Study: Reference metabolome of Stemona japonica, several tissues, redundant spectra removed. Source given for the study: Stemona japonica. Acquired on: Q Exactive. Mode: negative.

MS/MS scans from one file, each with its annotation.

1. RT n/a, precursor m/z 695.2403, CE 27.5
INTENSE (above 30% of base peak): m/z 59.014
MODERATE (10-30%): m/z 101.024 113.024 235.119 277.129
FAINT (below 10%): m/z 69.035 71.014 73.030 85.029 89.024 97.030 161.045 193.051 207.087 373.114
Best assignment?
Ion formula probably C29H43O19-.
Annotated peaks: 59.014 = C2H3O2-; 69.035 = C4H5O-; 71.014 = C3H3O2-; 73.030 = C3H5O2-; 85.029 = C4H5O2-; 97.030 = C5H5O2-; 101.024 = C4H5O3-; 113.024 = C5H5O3-; 207.087 = C8H15O6-; 235.119 = C10H19O6-; 277.129 = C12H21O7-; 373.114 = C16H21O10-

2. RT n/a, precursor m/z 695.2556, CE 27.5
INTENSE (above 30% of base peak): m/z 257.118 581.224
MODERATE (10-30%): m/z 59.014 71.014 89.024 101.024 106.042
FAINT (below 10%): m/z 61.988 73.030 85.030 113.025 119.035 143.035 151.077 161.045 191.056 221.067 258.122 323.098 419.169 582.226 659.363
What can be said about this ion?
Composition C33H43O16-; not identified further.
Annotated peaks: 59.014 = C2H3O2-; 71.014 = C3H3O2-; 73.030 = C3H5O2-; 85.030 = C4H5O2-; 89.024 = C3H5O3-; 101.024 = C4H5O3-; 106.042 = C7H6O-•; 113.025 = C5H5O3-; 119.035 = C4H7O4-; 151.077 = C9H11O2-; 161.045 = C6H9O5-; 191.056 = C7H11O6-; 221.067 = C8H13O7-; 257.118 = C16H17O3-; 323.098 = C12H19O10-; 581.224 = C28H37O13-

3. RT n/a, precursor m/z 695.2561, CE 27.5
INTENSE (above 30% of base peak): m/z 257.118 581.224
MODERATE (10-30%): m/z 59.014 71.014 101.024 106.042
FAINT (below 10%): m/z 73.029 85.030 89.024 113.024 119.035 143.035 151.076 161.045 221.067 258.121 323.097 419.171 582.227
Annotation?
Composition C33H43O16-; not identified further.
Annotated peaks: 59.014 = C2H3O2-; 71.014 = C3H3O2-; 85.030 = C4H5O2-; 89.024 = C3H5O3-; 101.024 = C4H5O3-; 106.042 = C7H6O-•; 113.024 = C5H5O3-; 161.045 = C6H9O5-; 257.118 = C16H17O3-; 419.171 = C22H27O8-; 581.224 = C28H37O13-

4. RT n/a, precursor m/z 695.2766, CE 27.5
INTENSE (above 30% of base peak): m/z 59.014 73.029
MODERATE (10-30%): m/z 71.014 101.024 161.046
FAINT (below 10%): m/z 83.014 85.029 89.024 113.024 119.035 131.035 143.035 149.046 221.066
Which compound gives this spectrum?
Composition C30H47O18-; not identified further.
Annotated peaks: 59.014 = C2H3O2-; 71.014 = C3H3O2-; 73.029 = C3H5O2-; 83.014 = C4H3O2-; 89.024 = C3H5O3-; 101.024 = C4H5O3-; 113.024 = C5H5O3-; 119.035 = C4H7O4-; 149.046 = C5H9O5-; 161.046 = C6H9O5-

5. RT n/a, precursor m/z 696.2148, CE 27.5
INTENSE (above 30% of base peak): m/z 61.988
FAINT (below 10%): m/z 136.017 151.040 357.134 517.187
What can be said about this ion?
The ion is best explained as C31H38NO17-.
Annotated peaks: 357.134 = C20H21O6-

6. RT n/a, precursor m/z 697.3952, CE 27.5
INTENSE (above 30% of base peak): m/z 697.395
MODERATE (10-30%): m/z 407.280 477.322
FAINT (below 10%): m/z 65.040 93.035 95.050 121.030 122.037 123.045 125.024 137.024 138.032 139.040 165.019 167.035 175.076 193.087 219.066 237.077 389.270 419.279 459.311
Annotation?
Ion C40H57O10-, likely [M-H]- of C40H58O10; structure open.
Annotated peaks: 65.040 = C5H5-; 93.035 = C6H5O-; 95.050 = C6H7O-; 121.030 = C7H5O2-; 122.037 = C7H6O2-•; 123.045 = C7H7O2-; 125.024 = C6H5O3-; 137.024 = C7H5O3-; 139.040 = C7H7O3-; 165.019 = C8H5O4-; 167.035 = C8H7O4-; 175.076 = C11H11O2-; 193.087 = C11H13O3-; 219.066 = C12H11O4-; 237.077 = C12H13O5-; 389.270 = C24H37O4-; 407.280 = C24H39O5-; 419.279 = C25H39O5-; 459.311 = C28H43O5-; 477.322 = C28H45O6-; 697.395 = C40H57O10- precursor

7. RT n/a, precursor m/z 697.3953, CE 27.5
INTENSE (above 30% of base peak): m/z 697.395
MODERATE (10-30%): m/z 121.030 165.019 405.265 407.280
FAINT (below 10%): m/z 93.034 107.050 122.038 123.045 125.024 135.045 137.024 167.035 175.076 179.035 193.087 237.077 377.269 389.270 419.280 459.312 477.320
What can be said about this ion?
Ion C40H57O10-, likely [M-H]- of C40H58O10; structure open.
Annotated peaks: 93.034 = C6H5O-; 107.050 = C7H7O-; 121.030 = C7H5O2-; 122.038 = C7H6O2-•; 123.045 = C7H7O2-; 125.024 = C6H5O3-; 135.045 = C8H7O2-; 137.024 = C7H5O3-; 165.019 = C8H5O4-; 167.035 = C8H7O4-; 175.076 = C11H11O2-; 179.035 = C9H7O4-; 193.087 = C11H13O3-; 237.077 = C12H13O5-; 377.269 = C23H37O4-; 389.270 = C24H37O4-; 405.265 = C24H37O5-; 407.280 = C24H39O5-; 419.280 = C25H39O5-; 459.312 = C28H43O5-; 697.395 = C40H57O10- precursor

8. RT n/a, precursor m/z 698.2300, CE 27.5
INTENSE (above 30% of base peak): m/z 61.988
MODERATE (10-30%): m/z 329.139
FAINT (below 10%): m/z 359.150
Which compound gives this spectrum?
Level 4: C31H40NO17-.
Annotated peaks: 329.139 = C19H21O5-; 359.150 = C20H23O6-

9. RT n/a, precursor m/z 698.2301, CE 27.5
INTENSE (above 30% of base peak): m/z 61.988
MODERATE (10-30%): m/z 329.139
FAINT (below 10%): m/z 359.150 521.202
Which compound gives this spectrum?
Precursor ion composition C31H40NO17-; no structure assigned.
Annotated peaks: 329.139 = C19H21O5-; 359.150 = C20H23O6-

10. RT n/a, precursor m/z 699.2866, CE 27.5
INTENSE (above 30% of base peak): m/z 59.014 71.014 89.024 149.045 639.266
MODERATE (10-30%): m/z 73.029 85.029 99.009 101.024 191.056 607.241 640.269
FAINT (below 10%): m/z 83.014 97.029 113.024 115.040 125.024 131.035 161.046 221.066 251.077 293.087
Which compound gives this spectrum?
Composition C33H47O16-; not identified further.
Annotated peaks: 59.014 = C2H3O2-; 71.014 = C3H3O2-; 73.029 = C3H5O2-; 85.029 = C4H5O2-; 89.024 = C3H5O3-; 99.009 = C4H3O3-; 101.024 = C4H5O3-; 113.024 = C5H5O3-; 125.024 = C6H5O3-; 131.035 = C5H7O4-; 149.045 = C5H9O5-; 161.046 = C6H9O5-; 191.056 = C7H11O6-; 221.066 = C8H13O7-; 251.077 = C9H15O8-; 607.241 = C30H39O13- (C3H8O3 lost); 639.266 = C31H43O14- (C2H4O2 lost)

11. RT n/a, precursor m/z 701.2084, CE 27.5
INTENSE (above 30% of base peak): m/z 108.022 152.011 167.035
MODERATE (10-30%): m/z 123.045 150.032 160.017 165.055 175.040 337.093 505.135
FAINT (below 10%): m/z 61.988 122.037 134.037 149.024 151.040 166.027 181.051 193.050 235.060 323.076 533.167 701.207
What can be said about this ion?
Ion C34H37O16-, likely [M-H]- of C34H38O16; structure open.
Annotated peaks: 108.022 = C6H4O2-•; 123.045 = C7H7O2-; 150.032 = C8H6O3-•; 151.040 = C8H7O3-; 152.011 = C7H4O4-•; 165.055 = C9H9O3-; 167.035 = C8H7O4-; 175.040 = C10H7O3-; 181.051 = C9H9O4-; 193.050 = C10H9O4-; 235.060 = C12H11O5-; 337.093 = C16H17O8-; 505.135 = C24H25O12-; 533.167 = C26H29O12-; 701.207 = C34H37O16- precursor

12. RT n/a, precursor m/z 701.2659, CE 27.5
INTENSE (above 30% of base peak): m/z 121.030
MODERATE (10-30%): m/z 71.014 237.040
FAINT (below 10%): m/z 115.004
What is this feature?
Ion formula probably C32H45O17-.
Annotated peaks: 71.014 = C3H3O2-; 115.004 = C4H3O4-; 121.030 = C7H5O2-; 237.040 = C11H9O6-

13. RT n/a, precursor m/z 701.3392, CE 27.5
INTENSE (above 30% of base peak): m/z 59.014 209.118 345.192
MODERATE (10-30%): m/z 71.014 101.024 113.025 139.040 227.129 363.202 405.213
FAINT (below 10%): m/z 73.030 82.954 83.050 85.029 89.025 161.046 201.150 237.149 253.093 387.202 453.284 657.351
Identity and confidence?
Ion formula probably C34H53O15-.
Annotated peaks: 59.014 = C2H3O2-; 71.014 = C3H3O2-; 73.030 = C3H5O2-; 83.050 = C5H7O-; 85.029 = C4H5O2-; 89.025 = C3H5O3-; 101.024 = C4H5O3-; 113.025 = C5H5O3-; 139.040 = C7H7O3-; 161.046 = C6H9O5-; 201.150 = C11H21O3-; 209.118 = C12H17O3-; 227.129 = C12H19O4-; 237.149 = C14H21O3-; 253.093 = C9H17O8-; 345.192 = C17H29O7-; 363.202 = C17H31O8-; 387.202 = C19H31O8-; 405.213 = C19H33O9-; 657.351 = C33H53O13- (CO2 lost)

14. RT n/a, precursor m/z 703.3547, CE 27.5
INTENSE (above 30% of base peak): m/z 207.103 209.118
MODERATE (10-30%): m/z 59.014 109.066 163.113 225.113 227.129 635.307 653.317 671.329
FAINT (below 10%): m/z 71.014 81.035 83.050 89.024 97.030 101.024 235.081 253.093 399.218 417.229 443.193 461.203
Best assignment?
Ion formula probably C34H55O15-.
Annotated peaks: 59.014 = C2H3O2-; 71.014 = C3H3O2-; 83.050 = C5H7O-; 97.030 = C5H5O2-; 101.024 = C4H5O3-; 109.066 = C7H9O-; 163.113 = C11H15O-; 207.103 = C12H15O3-; 209.118 = C12H17O3-; 225.113 = C12H17O4-; 227.129 = C12H19O4-; 253.093 = C9H17O8-; 417.229 = C24H33O6-; 461.203 = C21H33O11-; 635.307 = C33H47O12- (CH8O3 lost); 653.317 = C33H49O13- (CH6O2 lost); 671.329 = C33H51O14- (CH4O lost)

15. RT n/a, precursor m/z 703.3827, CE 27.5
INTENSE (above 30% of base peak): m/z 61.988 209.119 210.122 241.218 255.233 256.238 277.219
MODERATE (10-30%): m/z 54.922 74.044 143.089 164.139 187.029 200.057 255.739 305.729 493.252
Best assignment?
Unknown.

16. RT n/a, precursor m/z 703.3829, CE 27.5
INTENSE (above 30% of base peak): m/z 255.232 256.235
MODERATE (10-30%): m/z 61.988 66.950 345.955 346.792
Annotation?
Unknown.

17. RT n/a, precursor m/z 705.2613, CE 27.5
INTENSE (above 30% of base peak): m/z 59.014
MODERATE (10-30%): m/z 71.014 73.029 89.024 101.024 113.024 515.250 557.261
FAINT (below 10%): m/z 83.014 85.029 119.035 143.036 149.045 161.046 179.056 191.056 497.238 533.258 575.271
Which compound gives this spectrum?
Composition C31H45O18-; not identified further.
Annotated peaks: 59.014 = C2H3O2-; 71.014 = C3H3O2-; 73.029 = C3H5O2-; 85.029 = C4H5O2-; 89.024 = C3H5O3-; 101.024 = C4H5O3-; 113.024 = C5H5O3-; 119.035 = C4H7O4-; 161.046 = C6H9O5-; 179.056 = C6H11O6-; 497.238 = C25H37O10-; 515.250 = C25H39O11-; 557.261 = C27H41O12-; 575.271 = C27H43O13-

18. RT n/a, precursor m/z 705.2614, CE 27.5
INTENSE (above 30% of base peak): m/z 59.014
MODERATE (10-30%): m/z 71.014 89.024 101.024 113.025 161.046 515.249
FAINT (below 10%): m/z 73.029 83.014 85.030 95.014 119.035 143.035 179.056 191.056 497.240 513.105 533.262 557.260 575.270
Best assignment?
Composition C31H45O18-; not identified further.
Annotated peaks: 59.014 = C2H3O2-; 71.014 = C3H3O2-; 73.029 = C3H5O2-; 85.030 = C4H5O2-; 89.024 = C3H5O3-; 101.024 = C4H5O3-; 113.025 = C5H5O3-; 119.035 = C4H7O4-; 161.046 = C6H9O5-; 497.240 = C25H37O10-; 515.249 = C25H39O11-; 557.260 = C27H41O12-; 575.270 = C27H43O13-

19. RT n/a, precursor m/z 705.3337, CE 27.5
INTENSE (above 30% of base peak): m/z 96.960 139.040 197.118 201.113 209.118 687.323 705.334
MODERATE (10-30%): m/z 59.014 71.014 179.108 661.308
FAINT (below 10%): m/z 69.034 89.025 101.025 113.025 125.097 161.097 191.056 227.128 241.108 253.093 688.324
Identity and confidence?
Ion formula probably C33H53O16-.
Annotated peaks: 59.014 = C2H3O2-; 69.034 = C4H5O-; 71.014 = C3H3O2-; 89.025 = C3H5O3-; 101.025 = C4H5O3-; 113.025 = C5H5O3-; 125.097 = C8H13O-; 139.040 = C7H7O3-; 161.097 = C11H13O-; 179.108 = C11H15O2-; 191.056 = C7H11O6-; 197.118 = C11H17O3-; 201.113 = C10H17O4-; 209.118 = C12H17O3-; 227.128 = C12H19O4-; 241.108 = C12H17O5-; 253.093 = C9H17O8-; 661.308 = C31H49O15- (C2H4O lost); 687.323 = C33H51O15- (H2O lost); 705.334 = C33H53O16- precursor

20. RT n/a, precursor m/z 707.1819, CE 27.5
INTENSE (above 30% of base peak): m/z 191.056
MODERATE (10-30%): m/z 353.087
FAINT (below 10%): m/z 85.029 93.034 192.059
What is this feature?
Composition C32H35O18-; not identified further. Class: Organooxygen compounds.
Possible structures for C16H18O9 [2M-H]- (probability): Chlorogenic Acid, O=C(C=Cc1ccc(O)c(O)c1)OC1CC(O)(C(=O)O)CC(O)C1O 0.30; none of these 0.70
Annotated peaks: 85.029 = C4H5O2-; 191.056 = C7H11O6-; 353.087 = C16H17O9-

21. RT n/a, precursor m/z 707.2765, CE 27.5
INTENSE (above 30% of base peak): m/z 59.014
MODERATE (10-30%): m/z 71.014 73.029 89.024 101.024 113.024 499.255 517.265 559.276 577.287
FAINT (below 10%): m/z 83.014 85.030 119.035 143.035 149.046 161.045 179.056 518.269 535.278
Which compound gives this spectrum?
Ion formula probably C31H47O18-.
Annotated peaks: 59.014 = C2H3O2-; 71.014 = C3H3O2-; 73.029 = C3H5O2-; 85.030 = C4H5O2-; 89.024 = C3H5O3-; 101.024 = C4H5O3-; 113.024 = C5H5O3-; 119.035 = C4H7O4-; 161.045 = C6H9O5-; 499.255 = C25H39O10-; 517.265 = C25H41O11-; 559.276 = C27H43O12-; 577.287 = C27H45O13-

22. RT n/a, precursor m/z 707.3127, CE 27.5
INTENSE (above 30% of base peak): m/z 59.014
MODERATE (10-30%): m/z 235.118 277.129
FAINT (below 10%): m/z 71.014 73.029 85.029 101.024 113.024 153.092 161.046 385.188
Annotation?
Ion formula probably C32H51O17-.
Annotated peaks: 59.014 = C2H3O2-; 71.014 = C3H3O2-; 85.029 = C4H5O2-; 101.024 = C4H5O3-; 161.046 = C6H9O5-; 235.118 = C10H19O6-; 277.129 = C12H21O7-

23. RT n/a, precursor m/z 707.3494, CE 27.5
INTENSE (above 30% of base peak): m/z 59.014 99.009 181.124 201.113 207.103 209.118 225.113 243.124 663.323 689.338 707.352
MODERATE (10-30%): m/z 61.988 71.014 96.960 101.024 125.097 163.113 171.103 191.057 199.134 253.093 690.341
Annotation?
Formula only (level 4): ion C33H55O16-; adduct uncertain.
Annotated peaks: 59.014 = C2H3O2-; 71.014 = C3H3O2-; 99.009 = C4H3O3-; 101.024 = C4H5O3-; 125.097 = C8H13O-; 163.113 = C11H15O-; 171.103 = C9H15O3-; 181.124 = C11H17O2-; 191.057 = C7H11O6-; 199.134 = C11H19O3-; 201.113 = C10H17O4-; 207.103 = C12H15O3-; 209.118 = C12H17O3-; 225.113 = C12H17O4-; 243.124 = C12H19O5-; 253.093 = C9H17O8-; 663.323 = C31H51O15- (C2H4O lost); 689.338 = C33H53O15- (H2O lost); 707.352 = C33H55O16- precursor

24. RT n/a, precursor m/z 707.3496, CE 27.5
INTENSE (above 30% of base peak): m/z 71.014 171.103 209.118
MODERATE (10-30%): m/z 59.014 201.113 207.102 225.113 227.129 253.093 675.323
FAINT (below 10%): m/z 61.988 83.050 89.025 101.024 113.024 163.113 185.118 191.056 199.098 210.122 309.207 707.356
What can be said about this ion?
Composition C33H55O16-; not identified further.
Annotated peaks: 59.014 = C2H3O2-; 71.014 = C3H3O2-; 83.050 = C5H7O-; 89.025 = C3H5O3-; 101.024 = C4H5O3-; 113.024 = C5H5O3-; 163.113 = C11H15O-; 171.103 = C9H15O3-; 185.118 = C10H17O3-; 191.056 = C7H11O6-; 199.098 = C10H15O4-; 201.113 = C10H17O4-; 207.102 = C12H15O3-; 209.118 = C12H17O3-; 225.113 = C12H17O4-; 227.129 = C12H19O4-; 253.093 = C9H17O8-; 309.207 = C18H29O4-; 675.323 = C32H51O15- (CH4O lost); 707.356 = C33H55O16- precursor

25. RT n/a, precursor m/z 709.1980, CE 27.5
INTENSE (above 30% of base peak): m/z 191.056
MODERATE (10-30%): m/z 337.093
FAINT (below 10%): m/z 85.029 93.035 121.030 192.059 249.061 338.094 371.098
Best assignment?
Formula only (level 4): C32H38O18, [M-H]-.
Annotated peaks: 85.029 = C4H5O2-; 191.056 = C7H11O6-; 337.093 = C16H17O8-; 371.098 = C16H19O10-
